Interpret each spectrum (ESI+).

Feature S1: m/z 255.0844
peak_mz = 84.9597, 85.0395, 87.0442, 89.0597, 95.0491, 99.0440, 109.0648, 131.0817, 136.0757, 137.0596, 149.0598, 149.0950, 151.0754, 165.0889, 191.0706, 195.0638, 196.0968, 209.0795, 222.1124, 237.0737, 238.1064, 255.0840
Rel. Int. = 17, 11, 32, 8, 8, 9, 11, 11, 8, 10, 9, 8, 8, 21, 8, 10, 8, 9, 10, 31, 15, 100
label = -, -, C4H7O2+, C4H9O2+, C6H7O+, C5H7O2+, C7H9O+, -, -, C8H9O2+, C9H9O2+, -, C9H11O2+, C8H14NaO2+ loss of C2H2O4, -, C8H12NaO4+ loss of C2H4O2, -, C9H14NaO4+ loss of CH2O2, -, C10H14NaO5+ loss of H2O, -, C10H16NaO6+ precursor
Interpretation: C10H16NaO6+; most likely C10H16O6 as [M+Na]+. No structure assigned. Elutes at 0.6 min.

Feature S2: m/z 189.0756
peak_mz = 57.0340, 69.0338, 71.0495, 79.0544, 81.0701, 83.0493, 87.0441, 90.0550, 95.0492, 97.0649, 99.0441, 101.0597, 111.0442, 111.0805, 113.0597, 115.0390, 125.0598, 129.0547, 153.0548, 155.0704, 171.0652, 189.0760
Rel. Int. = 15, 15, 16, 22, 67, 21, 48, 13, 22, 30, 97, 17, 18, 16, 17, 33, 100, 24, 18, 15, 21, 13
label = C3H5O+, C4H5O+, C4H7O+, C6H7+, C6H9+, C5H7O+, C4H7O2+, -, C6H7O+ loss of C2H6O4, C6H9O+ loss of C2H4O4, C5H7O2+ loss of C3H6O3, C5H9O2+ loss of C3H4O3, C6H7O2+ loss of C2H6O3, C7H11O+ loss of CH2O4, C6H9O2+ loss of C2H4O3, C5H7O3+ loss of C3H6O2, C7H9O2+ loss of CH2O2 + H2O, C6H9O3+ loss of C2H4O2, C8H9O3+ loss of 2 H2O, -, C8H11O4+ loss of H2O, C8H13O5+ precursor
Interpretation: Ion formula C8H13O5+; adduct and structure open. Elutes at 0.5 min.

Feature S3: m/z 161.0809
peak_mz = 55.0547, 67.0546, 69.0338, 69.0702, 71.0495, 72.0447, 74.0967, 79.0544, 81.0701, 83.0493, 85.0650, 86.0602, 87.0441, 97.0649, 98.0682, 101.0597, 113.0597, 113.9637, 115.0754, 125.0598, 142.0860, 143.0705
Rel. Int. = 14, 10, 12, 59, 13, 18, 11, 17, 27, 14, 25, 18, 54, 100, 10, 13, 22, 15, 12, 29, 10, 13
label = C4H7+, C5H7+ loss of C2H6O4, C4H5O+ loss of C3H8O3, C5H9+ loss of C2H4O4, C4H7O+ loss of C3H6O3, -, -, C6H7+ loss of CH6O4, C6H9+ loss of CH4O4, C5H7O+ loss of C2H6O3, C5H9O+ loss of C2H4O3, -, C4H7O2+ loss of C3H6O2, C6H9O+ loss of CH2O2 + H2O, -, C5H9O2+ loss of C2H4O2, C6H9O2+ loss of CH4O2, -, C6H11O2+ loss of CH2O2, C7H9O2+ loss of 2 H2O, -, C7H11O3+ loss of H2O
Interpretation: C7H13O4+; most likely C7H12O4 as [M+H]+. No structure assigned. Elutes at 0.5 min.

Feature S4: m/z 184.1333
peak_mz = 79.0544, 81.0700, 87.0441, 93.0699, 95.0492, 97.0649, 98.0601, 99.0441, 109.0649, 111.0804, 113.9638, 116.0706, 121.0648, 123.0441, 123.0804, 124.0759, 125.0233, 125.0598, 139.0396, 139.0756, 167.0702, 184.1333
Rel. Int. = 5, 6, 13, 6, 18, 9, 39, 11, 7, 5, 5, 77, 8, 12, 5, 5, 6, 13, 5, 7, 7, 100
label = C6H7+, C6H9+, C4H7O2+ loss of C6H11N, C7H9+ loss of C3H9NO2, C6H7O+ loss of C4H11NO, C6H9O+ loss of C4H9NO, C5H8NO+ loss of C5H10O, C5H7O2+ loss of C5H11N, C7H9O+ loss of C3H9NO, C7H11O+ loss of C3H7NO, -, C5H10NO2+ loss of C5H8, C8H9O+ loss of C2H9NO, -, -, C7H10NO+ loss of C3H8O, -, C7H9O2+ loss of C3H9N, -, C8H11O2+ loss of C2H7N, -, C10H18NO2+ precursor
Interpretation: C10H18NO2+; most likely C10H17NO2 as [M+H]+. No structure assigned. Elutes at 0.4 min.

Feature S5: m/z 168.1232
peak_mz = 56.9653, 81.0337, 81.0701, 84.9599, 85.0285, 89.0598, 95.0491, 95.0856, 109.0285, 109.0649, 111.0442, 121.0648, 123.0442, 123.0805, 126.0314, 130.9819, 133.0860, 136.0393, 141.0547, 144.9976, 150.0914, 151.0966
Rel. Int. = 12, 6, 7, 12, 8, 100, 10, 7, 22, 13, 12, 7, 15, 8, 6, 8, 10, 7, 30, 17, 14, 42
label = -, C5H5O+ loss of CH13NO3, -, -, C4H5O2+ loss of C2H13NO2, C4H9O2+ loss of C2H9NO2, -, -, -, -, -, -, -, -, -, -, -, -, -, -, -, C6H15O4+ loss of NH3
Interpretation: C6H18NO4+; most likely C6H14O4 as [M+NH4]+. No structure assigned. Elutes at 0.4 min.
Ranked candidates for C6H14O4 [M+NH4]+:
Triethylene glycol, OCCOCCOCCO (0.32)
not listed (0.68)

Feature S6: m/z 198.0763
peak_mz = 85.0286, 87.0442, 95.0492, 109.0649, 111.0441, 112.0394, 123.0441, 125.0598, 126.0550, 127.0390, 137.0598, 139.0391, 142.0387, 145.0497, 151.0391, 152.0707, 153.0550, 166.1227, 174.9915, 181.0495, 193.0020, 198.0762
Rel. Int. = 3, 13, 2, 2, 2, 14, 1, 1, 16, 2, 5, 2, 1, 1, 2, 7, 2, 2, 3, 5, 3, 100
label = C4H5O2+, C4H7O2+, C6H7O+, C7H9O+ loss of C2H3NO3, C6H7O2+ loss of C3H5NO2, C5H6NO2+ loss of C4H6O2, C7H7O2+ loss of C2H5NO2, C7H9O2+ loss of C2H3NO2, C6H8NO2+ loss of C3H4O2, C6H7O3+ loss of C3H5NO, C8H9O2+ loss of CH3NO2, C7H7O3+ loss of C2H5NO, -, C6H9O4+ loss of C3H3N, C8H7O3+ loss of CH5NO, C8H10NO2+ loss of CH2O2, C8H9O3+ loss of CH3NO, -, -, C9H9O4+ loss of NH3, -, C9H12NO4+ precursor
Interpretation: Ion formula C9H12NO4+; adduct and structure open. Elutes at 0.4 min.

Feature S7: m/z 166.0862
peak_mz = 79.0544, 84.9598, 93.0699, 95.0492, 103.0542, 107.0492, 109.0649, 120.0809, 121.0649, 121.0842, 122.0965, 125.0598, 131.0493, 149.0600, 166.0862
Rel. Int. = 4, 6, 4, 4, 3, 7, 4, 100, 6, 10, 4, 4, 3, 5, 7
label = C6H7+ loss of C3H5NO2, -, C7H9+ loss of C2H3NO2, C6H7O+ loss of C3H5NO, C8H7+ loss of CH5NO2, C7H7O+ loss of C2H5NO, -, C8H10N+ loss of CH2O2, -, -, -, -, C9H7O+ loss of H2O + NH3, C9H9O2+ loss of NH3, C9H12NO2+ precursor
Interpretation: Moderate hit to Phenylalanine, C(=O)(O)C(N)Cc1ccccc1; C9H11NO2 as [M+H]+. The formula is firmer than the structure. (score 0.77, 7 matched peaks). Elutes at 0.5 min.

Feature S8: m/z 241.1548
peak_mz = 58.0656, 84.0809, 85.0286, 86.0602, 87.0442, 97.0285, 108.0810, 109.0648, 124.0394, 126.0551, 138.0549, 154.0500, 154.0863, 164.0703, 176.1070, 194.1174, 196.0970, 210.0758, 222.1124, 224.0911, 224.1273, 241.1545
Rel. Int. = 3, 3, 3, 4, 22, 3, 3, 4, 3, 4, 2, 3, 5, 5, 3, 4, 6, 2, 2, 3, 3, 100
label = C3H8N+, C5H10N+, C4H5O2+, C4H8NO+, C4H7O2+, C5H5O2+, C7H10N+, C7H9O+, C6H6NO2+, C6H8NO2+, C7H8NO2+, C7H8NO3+ loss of C5H13N, C8H12NO2+ loss of C4H9NO, C9H10NO2+ loss of C3H11NO, C11H14NO+ loss of CH7NO2, C11H16NO2+ loss of CH5NO, C10H14NO3+ loss of C2H7N, -, -, -, C12H18NO3+ loss of NH3, C12H21N2O3+ precursor
Interpretation: C12H21N2O3+; most likely C12H20N2O3 as [M+H]+. No structure assigned. Elutes at 0.4 min.

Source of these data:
Species: Homo sapiens
MS platform: Q Exactive
Study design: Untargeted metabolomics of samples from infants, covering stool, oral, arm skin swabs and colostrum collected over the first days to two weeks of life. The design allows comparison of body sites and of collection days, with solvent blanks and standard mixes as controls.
This injection: method: C18 reverse phase, positive ESI, Q Exactive; extract: ethanol-water (9:1); material: oral cavity swab; time: day 1
Tags: SEED, untargeted metabolomics, fecal
